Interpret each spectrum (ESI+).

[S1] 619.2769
**++, 5-25%** 122.060 [C7H8NO+], 261.124 [C14H17N2O3+], 392.198 [C23H26N3O3+], 434.209 [C25H28N3O4+], 435.216 [C22H31N2O7+], 460.189 [C26H26N3O5+]
**++++, >60%** 140.071 [C7H10NO2+], 148.076 [C9H10NO+], 287.140 [C16H19N2O3+], 289.155 [C16H21N2O3+]
-> Likely formula C33H38N4O8 ([M+H]+, ion C33H39N4O8+). Likely class: Tetrapyrroles and derivatives. Retention 732 s.
Structure candidates for C33H38N4O8 [M+H]+, most likely first: C=CC1=C(C)C(Cc2[nH]c(C3c4[nH]c(CC5NC(=O)C(C)=C5CCO)c(C)c4C(=O)C3C(=O)O)c(CCC(=O)O)c2C)NC1=O (in silico), p=0.19; none of these, p=0.81

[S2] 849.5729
**+, <5%** 245.154 [C16H21O2+]
**++, 5-25%** 271.170 [C18H23O2+], 317.227 [C24H29+], 343.264 [C23H35O2+], 389.269 [C24H37O4+]
**+++, 25-60%** 335.238 [C24H31O+]
**++++, >60%** 353.248 [C24H33O2+], 371.259 [C24H35O3+]
-> The ion is C48H81O12+. Retention 715 s.
Structure candidates for C24H40O6 [2M+H]+, most likely first: CC(CCC(=O)O)C1CCC2C3C(O)C(O)C4CC(O)CCC4(C)C3CC(O)C12C, p=0.30; 1beta-Hydroxycholic acid, CC(CCC(=O)O)C1CCC2C3C(O)CC4CC(O)CC(O)C4(C)C3CC(O)C12C, p=0.07; 2b-Hydroxycholate, CC(CCC(=O)O)C1CCC2C3C(O)CC4CC(O)C(O)CC4(C)C3CC(O)C12C, p=0.06; CC(CCC(=O)O)C1CCC2C3C(O)CC4(O)CC(O)CCC4(C)C3CC(O)C12C, p=0.04; none of these, p=0.53

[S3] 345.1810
**+, <5%** 97.066 [C6H9O+]
**++, 5-25%** 123.081 [C8H11O+], 230.118 [C14H16NO2+], 273.186 [C18H25O2+], 291.196
**++++, >60%** 70.066 [C4H8N+], 202.123 [C13H16NO+]
-> Likely formula C19H24N2O4 ([M+H]+, ion C19H25N2O4+). Retention 723 s.

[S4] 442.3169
**++, 5-25%** 70.066, 159.117 [C12H15+], 179.107 [C11H15O2+], 202.123 [C13H16NO+], 211.149 [C16H19+], 317.227, 389.270 [C24H37O4+]
**+++, 25-60%** 335.238
**++++, >60%** 353.248 [C24H33O2+], 371.259 [C24H35O3+]
-> The ion is C24H44NO6+. Retention 713 s.

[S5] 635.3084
**++, 5-25%** 140.071 [C7H10NO2+], 371.160 [C20H23N2O5+]
**+++, 25-60%** 297.124 [C17H17N2O3+], 338.126 [C16H20NO7+], 462.321, 463.325, 478.199 [C26H28N3O6+]
**++++, >60%** 337.119 [C19H17N2O4+], 339.134 [C19H19N2O4+], 462.204 [C26H28N3O5+]
-> Likely formula C34H42N4O8 ([M+H]+, ion C34H43N4O8+). Likely class: Tetrapyrroles and derivatives. Retention 721 s.
Structure candidates for C34H42N4O8 [M+H]+, most likely first: CCC1=C(C)C(Cc2[nH]c(C3c4[nH]c(CC5NC(=O)C(C)=C5CCO)c(C)c4C(=O)C3C(=O)OC)c(CCC(=O)O)c2C)NC1=O (in silico), p=0.21; none of these, p=0.79

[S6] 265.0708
**++, 5-25%** 107.086, 205.050 [C11H9O4+], 229.050 [C13H9O4+], 265.071 [precursor]
**++++, >60%** 247.060 [C13H11O5+]
-> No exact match. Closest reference: Citrinin, CC1=c2c(C)c(O)c(C(=O)O)c(O)c2=COC1C ([M+H]+ 251.0914), shifted by +13.9793 (+O -H2). 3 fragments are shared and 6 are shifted. So [M+H]+ of C13H12O6. Treat the relationship as a lead only. Retention 718 s.

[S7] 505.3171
**++++, >60%** 95.086 [C7H11+], 107.086 [C8H11+], 119.086 [C9H11+], 121.102 [C9H13+], 133.102 [C10H13+], 145.101 [C11H13+], 159.117 [C12H15+], 173.133 [C13H17+], 185.133 [C14H17+], 187.149 [C14H19+]
-> Likely formula C29H44O7 ([M+H]+, ion C29H45O7+). Retention 728 s.

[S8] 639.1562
**++, 5-25%** 119.050 [C8H7O+], 147.044 [C9H7O2+], 181.050 [C9H9O4+]
**++++, >60%** 175.039 [C10H7O3+], 207.066 [C11H11O4+]
-> The ion is C28H31O17+. Retention 711 s.

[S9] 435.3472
**++, 5-25%** 109.102 [C8H13+], 253.196, 273.222 [C19H29O+], 289.217 [C19H29O2+]
**+++, 25-60%** 81.071 [C6H9+], 127.112 [C8H15O+], 255.211, 271.206
**++++, >60%** 99.081 [C6H11O+], 417.337 [C27H45O3+]
-> The ion is C27H47O4+. Retention 723 s.

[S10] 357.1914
**+++, 25-60%** 93.071 [C7H9+], 107.086 [C8H11+], 109.102 [C8H13+], 123.117 [C9H15+], 135.117 [C10H15+], 147.117 [C11H15+], 149.133 [C11H17+]
**++++, >60%** 81.071 [C6H9+], 95.086 [C7H11+], 121.102 [C9H13+]
-> Tentative composition C18H29O7+. This ion alone may not settle the call. Retention 717 s.

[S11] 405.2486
**++, 5-25%** 121.102 [C9H13+], 157.123 [C9H17O2+], 323.238, 333.222, 387.254
**+++, 25-60%** 139.112 [C9H15O+], 185.118 [C10H17O3+], 351.233, 369.243
**++++, >60%** 203.128 [C10H19O4+]
-> The ion is C20H37O8+. Retention 722 s.

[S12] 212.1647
**+++, 25-60%** 67.055 [C5H7+], 95.086 [C7H11+], 107.086 [C8H11+], 133.102 [C10H13+], 135.117 [C10H15+], 159.117 [C12H15+], 195.138 [C12H19O2+]
**++++, >60%** 81.071 [C6H9+], 93.071 [C7H9+], 149.133 [C11H17+]
-> The ion is C12H22NO2+. Retention 723 s.

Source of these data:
Organism: Mus musculus
Acquired on: Q-Exactive
Preparation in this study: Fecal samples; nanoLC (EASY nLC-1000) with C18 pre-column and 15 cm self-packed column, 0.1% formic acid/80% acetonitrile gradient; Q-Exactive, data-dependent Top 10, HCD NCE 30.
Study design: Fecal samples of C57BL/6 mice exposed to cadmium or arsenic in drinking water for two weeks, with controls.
Strain: C57BL/6
Medium: drinking water
Time: 2 weeks exposure
Material: feces
Method: nanoLC Q-Exactive positive DDA
Project: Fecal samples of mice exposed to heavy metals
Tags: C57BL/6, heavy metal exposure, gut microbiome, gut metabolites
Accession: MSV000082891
